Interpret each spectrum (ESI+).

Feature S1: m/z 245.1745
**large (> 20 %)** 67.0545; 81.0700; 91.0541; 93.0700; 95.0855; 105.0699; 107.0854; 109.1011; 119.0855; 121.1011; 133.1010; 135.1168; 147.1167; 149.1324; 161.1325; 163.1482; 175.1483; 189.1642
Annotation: Likely formula C13H24O4 ([M+H]+, ion C13H25O4+). Eluted at 392 s.
Peak formulas, by exact mass: 163.1482: C12H19+ (CH6O4 lost); 161.1325: C12H17+ (CH8O4 lost); 149.1324: C11H17+ (C2H8O4 lost); 147.1167: C11H15+ (C2H10O4 lost); 135.1168: C10H15+; 133.1010: C10H13+; 121.1011: C9H13+; 119.0855: C9H11+; 109.1011: C8H13+; 107.0854: C8H11+; 105.0699: C8H9+; 95.0855: C7H11+; 93.0700: C7H9+; 91.0541: C7H7+; 81.0700: C6H9+; 67.0545: C5H7+

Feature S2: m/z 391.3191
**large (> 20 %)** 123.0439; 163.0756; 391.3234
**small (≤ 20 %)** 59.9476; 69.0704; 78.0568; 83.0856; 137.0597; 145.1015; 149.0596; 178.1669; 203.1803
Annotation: Composition C25H43O3+; not identified further. Eluted at 398 s.
Peak formulas, by exact mass: 391.3234: C25H43O3+ precursor; 163.0756: C10H11O2+; 149.0596: C9H9O2+; 145.1015: C11H13+; 137.0597: C8H9O2+; 123.0439: C7H7O2+; 83.0856: C6H11+; 69.0704: C5H9+
Ranked candidates for C25H42O3 [M+H]+: 1-(3,5-dihydroxyphenyl)nonadecan-2-one, CCCCCCCCCCCCCCCCCC(=O)Cc1cc(O)cc(O)c1, p=0.10; OCCCCCCCCCCC=CCCCCCCCc1cc(O)cc(O)c1 (in silico), p=0.03; not listed, p=0.87

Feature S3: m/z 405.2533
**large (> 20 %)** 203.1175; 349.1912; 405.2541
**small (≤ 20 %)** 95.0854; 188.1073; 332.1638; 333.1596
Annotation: Likely formula C26H32N2O2 ([M+H]+, ion C26H33N2O2+). Eluted at 433 s.
Peak formulas, by exact mass: 405.2541: C26H33N2O2+ precursor; 349.1912: C22H25N2O2+ (C4H8 lost); 333.1596: C21H21N2O2+ (C5H12 lost); 332.1638: C22H22NO2+ (C4H11N lost); 203.1175: C12H15N2O+; 188.1073: C12H14NO+; 95.0854: C7H11+

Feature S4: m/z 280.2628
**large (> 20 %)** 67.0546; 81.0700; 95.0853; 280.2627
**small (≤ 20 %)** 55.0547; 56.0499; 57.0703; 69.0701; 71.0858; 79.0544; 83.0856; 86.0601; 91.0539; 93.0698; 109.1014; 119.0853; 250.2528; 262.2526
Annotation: Composition C18H34NO+; not identified further. Eluted at 339 s.
Peak formulas, by exact mass: 280.2627: C18H34NO+ precursor; 262.2526: C18H32N+ (H2O lost); 250.2528: C17H32N+ (CH2O lost); 119.0853: C9H11+; 109.1014: C8H13+; 95.0853: C7H11+; 93.0698: C7H9+; 91.0539: C7H7+; 86.0601: C4H8NO+; 83.0856: C6H11+; 81.0700: C6H9+; 79.0544: C6H7+; 71.0858: C5H11+; 69.0701: C5H9+; 67.0546: C5H7+; 57.0703: C4H9+; 56.0499: C3H6N+; 55.0547: C4H7+

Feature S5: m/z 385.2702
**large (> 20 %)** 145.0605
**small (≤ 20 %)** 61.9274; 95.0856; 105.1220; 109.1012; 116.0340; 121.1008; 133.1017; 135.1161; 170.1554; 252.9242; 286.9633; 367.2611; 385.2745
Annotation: Composition C20H37N2O5+; not identified further. Class: Carboxylic acids and derivatives. Eluted at 342 s.
Peak formulas, by exact mass: 145.0605: C5H9N2O3+; 135.1161: C10H15+; 133.1017: C10H13+; 121.1008: C9H13+; 116.0340: C4H6NO3+; 109.1012: C8H13+; 95.0856: C7H11+

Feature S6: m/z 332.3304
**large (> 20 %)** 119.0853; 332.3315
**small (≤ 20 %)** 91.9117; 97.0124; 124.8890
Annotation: Composition C23H42N+; not identified further. Eluted at 408 s.
Peak formulas, by exact mass: 332.3315: C23H42N+ precursor; 119.0853: C9H11+

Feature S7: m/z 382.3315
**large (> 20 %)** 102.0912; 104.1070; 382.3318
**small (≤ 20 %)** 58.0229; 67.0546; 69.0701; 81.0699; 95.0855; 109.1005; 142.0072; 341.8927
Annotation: Composition C23H44NO3+; not identified further. Class: Fatty Acyls. Eluted at 331 s.
Peak formulas, by exact mass: 382.3318: C23H44NO3+ precursor; 109.1005: C8H13+; 104.1070: C5H14NO+; 102.0912: C5H12NO+; 95.0855: C7H11+; 81.0699: C6H9+; 69.0701: C5H9+; 67.0546: C5H7+

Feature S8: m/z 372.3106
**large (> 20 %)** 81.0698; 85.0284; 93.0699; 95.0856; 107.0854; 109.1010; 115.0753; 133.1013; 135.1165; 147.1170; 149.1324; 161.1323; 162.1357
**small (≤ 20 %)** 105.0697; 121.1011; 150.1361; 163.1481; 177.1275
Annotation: Composition C21H42NO4+; not identified further. Eluted at 362 s.
Peak formulas, by exact mass: 177.1275: C12H17O+; 163.1481: C12H19+; 161.1323: C12H17+; 149.1324: C11H17+; 147.1170: C11H15+; 135.1165: C10H15+; 133.1013: C10H13+; 121.1011: C9H13+; 115.0753: C6H11O2+; 109.1010: C8H13+; 107.0854: C8H11+; 105.0697: C8H9+; 95.0856: C7H11+; 93.0699: C7H9+; 85.0284: C4H5O2+; 81.0698: C6H9+

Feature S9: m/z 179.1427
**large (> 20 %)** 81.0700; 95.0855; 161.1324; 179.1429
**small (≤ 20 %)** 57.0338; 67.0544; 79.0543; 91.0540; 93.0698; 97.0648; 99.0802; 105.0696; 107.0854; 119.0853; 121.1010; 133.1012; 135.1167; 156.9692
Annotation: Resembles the [M+H-2H2O]+ spectrum of 12-Hydroxy lauric acid (O=C(O)CCCCCCCCCCCO, m/z 181.1587); the precursor differs by -H2. That gives C12H19O+. Treat the relationship as a lead only. Eluted at 374 s.
Peak formulas, by exact mass: 179.1429: C12H19O+ precursor; 161.1324: C12H17+ (H2O lost); 135.1167: C10H15+ (C2H4O lost); 133.1012: C10H13+ (C2H6O lost); 121.1010: C9H13+ (C3H6O lost); 119.0853: C9H11+ (C3H8O lost); 107.0854: C8H11+ (C4H8O lost); 105.0696: C8H9+ (C4H10O lost); 99.0802: C6H11O+ (C6H8 lost); 97.0648: C6H9O+ (C6H10 lost); 95.0855: C7H11+ (C5H8O lost); 93.0698: C7H9+ (C5H10O lost); 91.0540: C7H7+ (C5H12O lost); 81.0700: C6H9+ (C6H10O lost); 79.0543: C6H7+; 67.0544: C5H7+; 57.0338: C3H5O+

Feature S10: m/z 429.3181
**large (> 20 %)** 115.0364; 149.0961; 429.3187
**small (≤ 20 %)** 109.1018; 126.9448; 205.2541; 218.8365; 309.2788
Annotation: Likely formula C22H46O6 ([M+Na]+, ion C22H46NaO6+). Eluted at 410 s.
Peak formulas, by exact mass: 429.3187: C22H46NaO6+ precursor; 309.2788: C20H37O2+; 149.0961: C10H13O+; 115.0364: C3H8NaO3+; 109.1018: C8H13+

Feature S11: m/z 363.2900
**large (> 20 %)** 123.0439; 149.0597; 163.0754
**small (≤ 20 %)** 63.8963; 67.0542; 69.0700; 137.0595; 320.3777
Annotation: Composition C23H39O3+; not identified further. Eluted at 407 s.
Peak formulas, by exact mass: 163.0754: C10H11O2+; 149.0597: C9H9O2+; 137.0595: C8H9O2+; 123.0439: C7H7O2+; 69.0700: C5H9+; 67.0542: C5H7+

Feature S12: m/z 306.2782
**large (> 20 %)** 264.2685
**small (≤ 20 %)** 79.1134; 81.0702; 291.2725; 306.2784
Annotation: Composition C20H36NO+; not identified further. Eluted at 409 s.
Peak formulas, by exact mass: 306.2784: C20H36NO+ precursor; 264.2685: C18H34N+ (C2H2O lost); 81.0702: C6H9+

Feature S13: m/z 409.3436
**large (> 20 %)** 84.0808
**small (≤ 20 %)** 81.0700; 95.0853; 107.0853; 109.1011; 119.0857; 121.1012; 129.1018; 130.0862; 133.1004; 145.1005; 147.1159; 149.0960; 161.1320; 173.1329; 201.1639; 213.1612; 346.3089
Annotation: Likely formula C24H44N2O3 ([M+H]+, ion C24H45N2O3+). Eluted at 354 s.
Peak formulas, by exact mass: 346.3089: C23H40NO+ (CH5NO2 lost); 201.1639: C15H21+; 130.0862: C6H12NO2+; 121.1012: C9H13+; 109.1011: C8H13+; 107.0853: C8H11+; 95.0853: C7H11+; 84.0808: C5H10N+

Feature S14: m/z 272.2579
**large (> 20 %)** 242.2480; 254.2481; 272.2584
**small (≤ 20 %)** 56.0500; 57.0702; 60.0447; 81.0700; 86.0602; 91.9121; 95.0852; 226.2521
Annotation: Composition C16H34NO2+; not identified further. Eluted at 336 s.
Peak formulas, by exact mass: 272.2584: C16H34NO2+ precursor; 254.2481: C16H32NO+ (H2O lost); 242.2480: C15H32NO+ (CH2O lost); 226.2521: C15H32N+ (CH2O2 lost); 95.0852: C7H11+; 86.0602: C4H8NO+; 81.0700: C6H9+; 60.0447: C2H6NO+; 57.0702: C4H9+; 56.0500: C3H6N+

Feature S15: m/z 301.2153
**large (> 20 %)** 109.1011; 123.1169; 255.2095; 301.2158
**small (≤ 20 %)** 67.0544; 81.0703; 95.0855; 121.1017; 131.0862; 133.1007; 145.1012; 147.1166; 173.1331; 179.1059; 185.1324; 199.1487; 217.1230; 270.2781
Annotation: Composition C20H29O2+; not identified further. Eluted at 378 s.
Peak formulas, by exact mass: 301.2158: C20H29O2+ precursor; 255.2095: C19H27+ (CH2O2 lost); 217.1230: C14H17O2+ (C6H12 lost); 199.1487: C15H19+; 185.1324: C14H17+; 179.1059: C11H15O2+; 173.1331: C13H17+; 147.1166: C11H15+; 145.1012: C11H13+; 133.1007: C10H13+; 131.0862: C10H11+; 123.1169: C9H15+; 121.1017: C9H13+; 109.1011: C8H13+; 95.0855: C7H11+; 81.0703: C6H9+; 67.0544: C5H7+
Ranked candidates for C20H28O2 [M+H]+: Grandiflorenic acid, C=C1CC23CCC4C(C)(C(=O)O)CCCC4(C)C2=CCC1C3, p=0.12; C=C(C)C1=CC2=CCC3C(C)(C(=O)O)CCCC3(C)C2CC1, p=0.12; C=CC1=C2C=CC3C(C)(C(=O)O)CCCC3(C)C2CCC1C, p=0.07; C=C1CC2C1CC=C1C2CCC2C(C)(C(=O)O)CCCC12C, p=0.03; not listed, p=0.66

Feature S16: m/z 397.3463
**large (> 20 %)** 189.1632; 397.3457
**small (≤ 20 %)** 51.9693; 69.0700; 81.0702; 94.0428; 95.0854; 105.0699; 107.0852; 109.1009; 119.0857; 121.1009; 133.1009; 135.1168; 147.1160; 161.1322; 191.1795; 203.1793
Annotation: Composition C28H45O+; not identified further. Eluted at 449 s.
Peak formulas, by exact mass: 397.3457: C28H45O+ precursor; 203.1793: C15H23+; 191.1795: C14H23+; 189.1632: C14H21+; 161.1322: C12H17+; 147.1160: C11H15+; 135.1168: C10H15+; 133.1009: C10H13+; 121.1009: C9H13+; 119.0857: C9H11+; 109.1009: C8H13+; 107.0852: C8H11+; 105.0699: C8H9+; 95.0854: C7H11+; 81.0702: C6H9+; 69.0700: C5H9+

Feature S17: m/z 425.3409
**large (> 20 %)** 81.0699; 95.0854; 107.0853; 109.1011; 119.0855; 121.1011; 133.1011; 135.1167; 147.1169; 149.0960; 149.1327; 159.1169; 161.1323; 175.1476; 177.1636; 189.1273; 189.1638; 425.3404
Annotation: Composition C29H45O2+; not identified further. Eluted at 380 s.
Peak formulas, by exact mass: 425.3404: C29H45O2+ precursor; 189.1638: C14H21+; 189.1273: C13H17O+; 177.1636: C13H21+; 175.1476: C13H19+; 161.1323: C12H17+; 159.1169: C12H15+; 149.1327: C11H17+; 149.0960: C10H13O+; 147.1169: C11H15+; 135.1167: C10H15+; 133.1011: C10H13+; 121.1011: C9H13+; 119.0855: C9H11+; 109.1011: C8H13+; 107.0853: C8H11+; 95.0854: C7H11+; 81.0699: C6H9+

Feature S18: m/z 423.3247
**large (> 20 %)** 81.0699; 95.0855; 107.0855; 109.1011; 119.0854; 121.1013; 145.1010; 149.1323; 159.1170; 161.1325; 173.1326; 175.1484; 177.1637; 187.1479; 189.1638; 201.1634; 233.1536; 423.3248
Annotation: Composition C29H43O2+; not identified further. Eluted at 347 s.
Peak formulas, by exact mass: 423.3248: C29H43O2+ precursor; 233.1536: C15H21O2+; 201.1634: C15H21+; 189.1638: C14H21+; 187.1479: C14H19+; 177.1637: C13H21+; 175.1484: C13H19+; 173.1326: C13H17+; 161.1325: C12H17+; 159.1170: C12H15+; 149.1323: C11H17+; 145.1010: C11H13+; 121.1013: C9H13+; 119.0854: C9H11+; 109.1011: C8H13+; 107.0855: C8H11+; 95.0855: C7H11+; 81.0699: C6H9+

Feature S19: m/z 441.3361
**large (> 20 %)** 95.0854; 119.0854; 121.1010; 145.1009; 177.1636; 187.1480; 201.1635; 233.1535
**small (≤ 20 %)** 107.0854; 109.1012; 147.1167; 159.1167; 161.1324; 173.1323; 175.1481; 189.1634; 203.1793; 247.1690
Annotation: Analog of 3-Hydroxy-11-ursen-28,13-olide (CC1CCC23CCC4(C)C5(C)CCC6C(C)(C)C(O)CCC6(C)C5C=CC4(OC2=O)C3C1C); mass difference -14.0157, -CH2. So [M+H]+ of C29H44O3. The formula is firmer than the structure. Eluted at 346 s.
Peak formulas, by exact mass: 247.1690: C16H23O2+; 233.1535: C15H21O2+; 203.1793: C15H23+; 201.1635: C15H21+; 189.1634: C14H21+; 187.1480: C14H19+; 177.1636: C13H21+; 175.1481: C13H19+; 173.1323: C13H17+; 161.1324: C12H17+; 159.1167: C12H15+; 147.1167: C11H15+; 145.1009: C11H13+; 121.1010: C9H13+; 119.0854: C9H11+; 109.1012: C8H13+; 107.0854: C8H11+; 95.0854: C7H11+

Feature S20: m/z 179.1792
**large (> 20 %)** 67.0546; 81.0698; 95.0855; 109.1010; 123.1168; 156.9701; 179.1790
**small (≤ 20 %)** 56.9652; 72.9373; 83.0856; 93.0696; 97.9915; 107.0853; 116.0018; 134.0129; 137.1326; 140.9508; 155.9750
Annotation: Composition C13H23+; not identified further. Eluted at 377 s.
Peak formulas, by exact mass: 179.1790: C13H23+ precursor; 137.1326: C10H17+ (C3H6 lost); 123.1168: C9H15+ (C4H8 lost); 109.1010: C8H13+ (C5H10 lost); 107.0853: C8H11+ (C5H12 lost); 95.0855: C7H11+ (C6H12 lost); 93.0696: C7H9+ (C6H14 lost); 83.0856: C6H11+ (C7H12 lost); 81.0698: C6H9+ (C7H14 lost); 67.0546: C5H7+

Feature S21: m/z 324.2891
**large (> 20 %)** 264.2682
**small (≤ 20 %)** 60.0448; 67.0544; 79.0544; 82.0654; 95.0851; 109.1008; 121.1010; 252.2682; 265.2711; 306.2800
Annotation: Cer 18:1;O2/2:0, C20H39NO3, [M+H-H2O]+ (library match). Eluted at 409 s.
Peak formulas, by exact mass: 306.2800: C20H36NO+ (H2O lost); 264.2682: C18H34N+ (C2H4O2 lost); 252.2682: C17H34N+ (C3H4O2 lost); 121.1010: C9H13+; 109.1008: C8H13+; 95.0851: C7H11+; 79.0544: C6H7+; 67.0544: C5H7+; 60.0448: C2H6NO+

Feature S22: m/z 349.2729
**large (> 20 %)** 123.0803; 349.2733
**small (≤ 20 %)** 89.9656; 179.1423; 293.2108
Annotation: Composition C22H37O3+; not identified further. Eluted at 478 s.
Peak formulas, by exact mass: 349.2733: C22H37O3+ precursor; 293.2108: C18H29O3+ (C4H8 lost); 179.1423: C12H19O+; 123.0803: C8H11O+
Ranked candidates for C22H36O3 [M+H]+: CCCC=Cc1oc(CCCCCCCCCCC(=O)O)c(C)c1C, p=0.13; not listed, p=0.87

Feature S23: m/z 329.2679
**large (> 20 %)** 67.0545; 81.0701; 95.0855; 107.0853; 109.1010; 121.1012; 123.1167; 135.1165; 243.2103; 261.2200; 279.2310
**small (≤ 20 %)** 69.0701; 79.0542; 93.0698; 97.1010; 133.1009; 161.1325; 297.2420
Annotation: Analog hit: FA 18:1;O methyl ester | [M+H-H2O]+ | delta +34.0055 | +H2O2. Ion formula C19H37O4+. The formula is firmer than the structure. Eluted at 374 s.
Peak formulas, by exact mass: 297.2420: C18H33O3+ (CH4O lost); 279.2310: C18H31O2+ (CH6O2 lost); 161.1325: C12H17+; 135.1165: C10H15+; 133.1009: C10H13+; 123.1167: C9H15+; 121.1012: C9H13+; 109.1010: C8H13+; 107.0853: C8H11+; 97.1010: C7H13+; 95.0855: C7H11+; 93.0698: C7H9+; 81.0701: C6H9+; 79.0542: C6H7+; 69.0701: C5H9+; 67.0545: C5H7+

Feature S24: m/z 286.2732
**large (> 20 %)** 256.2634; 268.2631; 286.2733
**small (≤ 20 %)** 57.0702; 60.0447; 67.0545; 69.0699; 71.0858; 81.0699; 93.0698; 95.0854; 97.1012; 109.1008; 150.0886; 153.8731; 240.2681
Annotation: Likely formula C17H35NO2 ([M+H]+, ion C17H36NO2+). Eluted at 350 s.
Peak formulas, by exact mass: 286.2733: C17H36NO2+ precursor; 268.2631: C17H34NO+ (H2O lost); 256.2634: C16H34NO+ (CH2O lost); 240.2681: C16H34N+ (CH2O2 lost); 109.1008: C8H13+; 97.1012: C7H13+; 95.0854: C7H11+; 93.0698: C7H9+; 81.0699: C6H9+; 71.0858: C5H11+; 69.0699: C5H9+; 67.0545: C5H7+; 60.0447: C2H6NO+; 57.0702: C4H9+
Ranked candidates for C17H35NO2 [M+H]+: 3-dehydro-15-methylhexadecasphinganine, CC(C)CCCCCCCCCCCC(=O)C(N)CO, p=0.14; 2-amino-1-hydroxyheptadecan-3-one, CCCCCCCCCCCCCCC(=O)C(N)CO, p=0.04; not listed, p=0.82

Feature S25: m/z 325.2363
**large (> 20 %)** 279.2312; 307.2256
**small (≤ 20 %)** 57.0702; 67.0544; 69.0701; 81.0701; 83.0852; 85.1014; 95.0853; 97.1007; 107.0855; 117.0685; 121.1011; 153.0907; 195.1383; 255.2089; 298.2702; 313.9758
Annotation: Likely formula C19H32O4 ([M+H]+, ion C19H33O4+). Eluted at 378 s.
Peak formulas, by exact mass: 307.2256: C19H31O3+ (H2O lost); 279.2312: C18H31O2+ (CH2O2 lost); 195.1383: C12H19O2+; 153.0907: C9H13O2+; 121.1011: C9H13+; 107.0855: C8H11+; 97.1007: C7H13+; 95.0853: C7H11+; 85.1014: C6H13+; 83.0852: C6H11+; 81.0701: C6H9+; 69.0701: C5H9+; 67.0544: C5H7+; 57.0702: C4H9+

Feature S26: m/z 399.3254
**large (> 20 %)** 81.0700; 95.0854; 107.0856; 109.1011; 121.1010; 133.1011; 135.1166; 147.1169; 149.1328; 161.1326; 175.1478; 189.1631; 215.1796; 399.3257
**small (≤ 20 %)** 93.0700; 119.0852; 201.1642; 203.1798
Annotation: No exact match. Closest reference: ChenoDeoxyCholic acid, CC(CCC(=O)O)C1CCC2C3C(O)CC4CC(O)CCC4(C)C3CCC12C ([M+H-2H2O]+ 357.2788), shifted by +42.0470 (+C3H6). That gives C27H43O2+. The formula is firmer than the structure. Eluted at 400 s.
Peak formulas, by exact mass: 399.3257: C27H43O2+ precursor; 215.1796: C16H23+; 203.1798: C15H23+; 201.1642: C15H21+; 189.1631: C14H21+; 175.1478: C13H19+; 161.1326: C12H17+; 149.1328: C11H17+; 147.1169: C11H15+; 135.1166: C10H15+; 133.1011: C10H13+; 121.1010: C9H13+; 119.0852: C9H11+; 109.1011: C8H13+; 107.0856: C8H11+; 95.0854: C7H11+; 93.0700: C7H9+; 81.0700: C6H9+

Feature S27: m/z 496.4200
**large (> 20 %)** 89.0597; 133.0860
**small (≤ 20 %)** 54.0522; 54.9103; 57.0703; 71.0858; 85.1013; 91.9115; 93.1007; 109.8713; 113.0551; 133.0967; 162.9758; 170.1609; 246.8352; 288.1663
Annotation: Composition C26H58NO7+; not identified further. This ion alone may not settle the call. Eluted at 472 s.
Peak formulas, by exact mass: 85.1013: C6H13+; 71.0858: C5H11+; 57.0703: C4H9+

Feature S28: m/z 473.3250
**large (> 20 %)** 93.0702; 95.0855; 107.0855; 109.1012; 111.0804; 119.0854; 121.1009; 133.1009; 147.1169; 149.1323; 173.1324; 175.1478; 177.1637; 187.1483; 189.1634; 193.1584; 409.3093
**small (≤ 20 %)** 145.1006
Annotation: Likely formula C29H44O5 ([M+H]+, ion C29H45O5+). Class: Prenol lipids. Eluted at 367 s.
Peak formulas, by exact mass: 409.3093: C28H41O2+ (CH2O2 + H2O lost); 193.1584: C13H21O+; 189.1634: C14H21+; 187.1483: C14H19+; 177.1637: C13H21+; 175.1478: C13H19+; 173.1324: C13H17+; 149.1323: C11H17+; 147.1169: C11H15+; 145.1006: C11H13+; 133.1009: C10H13+; 121.1009: C9H13+; 119.0854: C9H11+; 111.0804: C7H11O+; 109.1012: C8H13+; 107.0855: C8H11+; 95.0855: C7H11+; 93.0702: C7H9+

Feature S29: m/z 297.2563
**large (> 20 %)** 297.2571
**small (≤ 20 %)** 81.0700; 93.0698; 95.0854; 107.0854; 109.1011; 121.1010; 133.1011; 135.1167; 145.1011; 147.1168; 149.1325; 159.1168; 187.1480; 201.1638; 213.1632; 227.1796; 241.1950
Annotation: Composition C22H33+; not identified further. Eluted at 345 s.
Peak formulas, by exact mass: 297.2571: C22H33+ precursor; 241.1950: C18H25+ (C4H8 lost); 227.1796: C17H23+ (C5H10 lost); 213.1632: C16H21+ (C6H12 lost); 201.1638: C15H21+ (C7H12 lost); 187.1480: C14H19+; 159.1168: C12H15+; 149.1325: C11H17+; 147.1168: C11H15+; 145.1011: C11H13+; 135.1167: C10H15+; 133.1011: C10H13+; 121.1010: C9H13+; 109.1011: C8H13+; 107.0854: C8H11+; 95.0854: C7H11+; 93.0698: C7H9+; 81.0700: C6H9+

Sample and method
Organism or sample type: Mus musculus
Mass spectrometer: Q Exactive
Study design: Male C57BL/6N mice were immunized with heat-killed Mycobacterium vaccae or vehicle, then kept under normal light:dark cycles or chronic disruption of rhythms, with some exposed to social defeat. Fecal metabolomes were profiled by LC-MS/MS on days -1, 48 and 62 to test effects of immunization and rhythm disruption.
Strain: C57BL/6N
Social defeat: SHC
Setting: normal light:dark cycle
Material: feces
Treatment: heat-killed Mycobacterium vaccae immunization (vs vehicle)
Time: day 48
Latitude and longitude as deposited: 40.10 N, 107.25 W
Method: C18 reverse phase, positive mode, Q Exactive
Data set: ONR Primary - Stool
Keywords: GNPS, stool, sleep, metabolomics
Repository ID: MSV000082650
